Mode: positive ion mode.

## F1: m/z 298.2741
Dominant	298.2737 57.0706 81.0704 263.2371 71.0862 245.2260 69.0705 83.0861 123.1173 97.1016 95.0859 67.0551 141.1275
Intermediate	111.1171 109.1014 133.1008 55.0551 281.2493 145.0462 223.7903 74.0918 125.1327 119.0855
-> Ion formula C18H36NO2+; adduct and structure open. Likely class: Fatty Acyls. (p = 1.00).
Annotated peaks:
55.0551 C4H7+
57.0706 C4H9+
67.0551 C5H7+
69.0705 C5H9+
71.0862 C5H11+
81.0704 C6H9+
83.0861 C6H11+
95.0859 C7H11+
97.1016 C7H13+
109.1014 C8H13+ (C10H23NO2 lost)
111.1171 C8H15+ (C10H21NO2 lost)
119.0855 C9H11+ (C9H25NO2 lost)
123.1173 C9H15+ (C9H21NO2 lost)
125.1327 C9H17+ (C9H19NO2 lost)
133.1008 C10H13+ (C8H23NO2 lost)
141.1275 C9H17O+ (C9H19NO lost)
263.2371 C18H31O+ (H2O + NH3 lost)
298.2737 C18H36NO2+ (precursor)

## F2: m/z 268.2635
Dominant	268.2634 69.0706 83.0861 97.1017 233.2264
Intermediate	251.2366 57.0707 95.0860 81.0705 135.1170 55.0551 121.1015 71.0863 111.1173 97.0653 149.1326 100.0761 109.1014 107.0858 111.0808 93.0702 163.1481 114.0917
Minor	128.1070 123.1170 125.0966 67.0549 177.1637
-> Ion formula C17H34NO+; adduct and structure open. Likely class: Fatty Acyls. (p = 1.00).
Annotated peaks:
55.0551 C4H7+
57.0707 C4H9+
67.0549 C5H7+
69.0706 C5H9+ (C12H25NO lost)
71.0863 C5H11+ (C12H23NO lost)
81.0705 C6H9+ (C11H25NO lost)
83.0861 C6H11+ (C11H23NO lost)
93.0702 C7H9+ (C10H25NO lost)
95.0860 C7H11+ (C10H23NO lost)
97.0653 C6H9O+ (C11H25N lost)
97.1017 C7H13+ (C10H21NO lost)
100.0761 C5H10NO+ (C12H24 lost)
107.0858 C8H11+ (C9H23NO lost)
109.1014 C8H13+ (C9H21NO lost)
111.0808 C7H11O+ (C10H23N lost)
111.1173 C8H15+ (C9H19NO lost)
114.0917 C6H12NO+ (C11H22 lost)
121.1015 C9H13+ (C8H21NO lost)
123.1170 C9H15+ (C8H19NO lost)
125.0966 C8H13O+ (C9H21N lost)
128.1070 C7H14NO+ (C10H20 lost)
135.1170 C10H15+ (C7H19NO lost)
233.2264 C17H29+ (H2O + NH3 lost)
251.2366 C17H31O+ (NH3 lost)
268.2634 C17H34NO+ (precursor)

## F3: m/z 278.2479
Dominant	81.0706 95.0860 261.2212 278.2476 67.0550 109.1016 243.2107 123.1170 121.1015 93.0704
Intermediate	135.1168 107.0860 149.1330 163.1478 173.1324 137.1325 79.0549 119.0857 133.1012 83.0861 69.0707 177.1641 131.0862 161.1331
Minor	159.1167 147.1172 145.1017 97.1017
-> Ion formula C18H32NO+; adduct and structure open. Likely class: Fatty Acyls. (p = 0.98).
Annotated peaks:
67.0550 C5H7+
69.0707 C5H9+
79.0549 C6H7+ (C12H25NO lost)
81.0706 C6H9+ (C12H23NO lost)
83.0861 C6H11+ (C12H21NO lost)
93.0704 C7H9+ (C11H23NO lost)
95.0860 C7H11+ (C11H21NO lost)
97.1017 C7H13+ (C11H19NO lost)
107.0860 C8H11+ (C10H21NO lost)
109.1016 C8H13+ (C10H19NO lost)
119.0857 C9H11+ (C9H21NO lost)
121.1015 C9H13+ (C9H19NO lost)
123.1170 C9H15+ (C9H17NO lost)
131.0862 C10H11+ (C8H21NO lost)
133.1012 C10H13+ (C8H19NO lost)
135.1168 C10H15+ (C8H17NO lost)
137.1325 C10H17+ (C8H15NO lost)
145.1017 C11H13+ (C7H19NO lost)
147.1172 C11H15+ (C7H17NO lost)
149.1330 C11H17+ (C7H15NO lost)
161.1331 C12H17+ (C6H15NO lost)
163.1478 C12H19+ (C6H13NO lost)
177.1641 C13H21+ (C5H11NO lost)
243.2107 C18H27+ (H2O + NH3 lost)
261.2212 C18H29O+ (NH3 lost)
278.2476 C18H32NO+ (precursor)

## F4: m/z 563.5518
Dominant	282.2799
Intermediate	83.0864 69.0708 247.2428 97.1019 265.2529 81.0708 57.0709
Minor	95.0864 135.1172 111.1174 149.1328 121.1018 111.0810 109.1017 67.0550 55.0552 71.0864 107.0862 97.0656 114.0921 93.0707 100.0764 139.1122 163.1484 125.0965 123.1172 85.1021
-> Ion formula C36H71N2O2+; adduct and structure open. Likely class: Fatty Acyls. (p = 1.00).
Annotated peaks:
55.0552 C4H7+
57.0709 C4H9+
67.0550 C5H7+
69.0708 C5H9+
71.0864 C5H11+
81.0708 C6H9+
83.0864 C6H11+
93.0707 C7H9+
95.0864 C7H11+
97.0656 C6H9O+
97.1019 C7H13+
107.0862 C8H11+
109.1017 C8H13+
111.0810 C7H11O+
111.1174 C8H15+
114.0921 C6H12NO+
121.1018 C9H13+
135.1172 C10H15+
149.1328 C11H17+
247.2428 C18H31+
265.2529 C18H33O+
282.2799 C18H36NO+

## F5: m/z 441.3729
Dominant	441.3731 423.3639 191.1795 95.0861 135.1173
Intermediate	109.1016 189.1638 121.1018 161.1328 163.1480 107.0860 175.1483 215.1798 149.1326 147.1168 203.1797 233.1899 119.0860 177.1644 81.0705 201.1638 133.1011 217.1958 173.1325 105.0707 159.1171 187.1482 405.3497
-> Ion formula C30H49O2+; adduct and structure open. (p = 1.00).
Annotated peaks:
81.0705 C6H9+
95.0861 C7H11+
105.0707 C8H9+
107.0860 C8H11+
109.1016 C8H13+
119.0860 C9H11+
121.1018 C9H13+
133.1011 C10H13+
135.1173 C10H15+
147.1168 C11H15+
149.1326 C11H17+
159.1171 C12H15+
161.1328 C12H17+
163.1480 C12H19+
173.1325 C13H17+
175.1483 C13H19+
177.1644 C13H21+
187.1482 C14H19+
189.1638 C14H21+
191.1795 C14H23+
201.1638 C15H21+
203.1797 C15H23+
215.1798 C16H23+
217.1958 C16H25+
233.1899 C16H25O+
423.3639 C30H47O+ (H2O lost)
441.3731 C30H49O2+ (precursor)

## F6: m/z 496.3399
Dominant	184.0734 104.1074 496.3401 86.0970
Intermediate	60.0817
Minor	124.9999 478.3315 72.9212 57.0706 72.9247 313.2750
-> lysophosphatidylcholine; LPC 16:0; C24H50NO7P; [M+H]+.
Annotated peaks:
60.0817 C3H10N+
86.0970 C5H12N+
104.1074 C5H14NO+
124.9999 C2H6O4P+
184.0734 C5H15NO4P+
478.3315 C24H49NO6P+ (H2O lost)
496.3401 C24H51NO7P+ (precursor)

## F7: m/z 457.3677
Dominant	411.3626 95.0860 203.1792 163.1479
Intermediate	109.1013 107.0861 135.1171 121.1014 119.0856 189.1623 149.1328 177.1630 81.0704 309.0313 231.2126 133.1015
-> Ion C30H49O3+, likely [M+H]+ of C30H48O3; structure open. Likely class: Prenol lipids. (p = 0.93).
Annotated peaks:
81.0704 C6H9+
95.0860 C7H11+
107.0861 C8H11+
109.1013 C8H13+
119.0856 C9H11+
121.1014 C9H13+
133.1015 C10H13+
135.1171 C10H15+
149.1328 C11H17+
163.1479 C12H19+
203.1792 C15H23+
411.3626 C29H47O+ (CH2O2 lost)
Chance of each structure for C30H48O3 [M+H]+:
Oleanolic acid, CC1(C)CCC2(C(=O)O)CCC3(C)C(=CCC4C5(C)CCC(O)C(C)(C)C5CCC43C)C2C1 (0.30)
Ursolic acid, CC1CCC2(C(=O)O)CCC3(C)C(=CCC4C5(C)CCC(O)C(C)(C)C5CCC43C)C2C1C (0.15)
CC(C)=C1CCC2(C(=O)O)CCC3(C)C(CCC4C5(C)CCC(O)C(C)(C)C5CCC43C)C12 (0.08)
28-oxoallobetulin, CC1(C)CCC23CCC4(C)C(CCC5C6(C)CCC(O)C(C)(C)C6CCC54C)C2C1OC3=O (0.04)
Maprounic acid, CC1(C)CCC2(C(=O)O)CC=C3C(C)(CCC4C3(C)CCC3C(C)(C)C(O)CCC43C)C2C1 (0.03)
none of these (0.40)

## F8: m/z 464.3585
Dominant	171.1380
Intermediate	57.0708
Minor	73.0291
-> Best structure, with high confidence: Tetraethylene glycol di(2-ethylhexanoate), CCCCC(CC)C(=O)OCCOCCOCCOCCOC(=O)C(CC)CCCC (C24H46O7, [M+NH4]+). Likely class: Fatty Acyls. (p = 0.91).
Annotated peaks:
57.0708 C4H9+ (*CCCC)
171.1380 C10H19O2+ (*CCOC(=O)C(CC)CCCC)
Chance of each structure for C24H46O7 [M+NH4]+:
Tetraethylene glycol di(2-ethylhexanoate), CCCCC(CC)C(=O)OCCOCCOCCOCCOC(=O)C(CC)CCCC (0.91)
none of these (0.09)
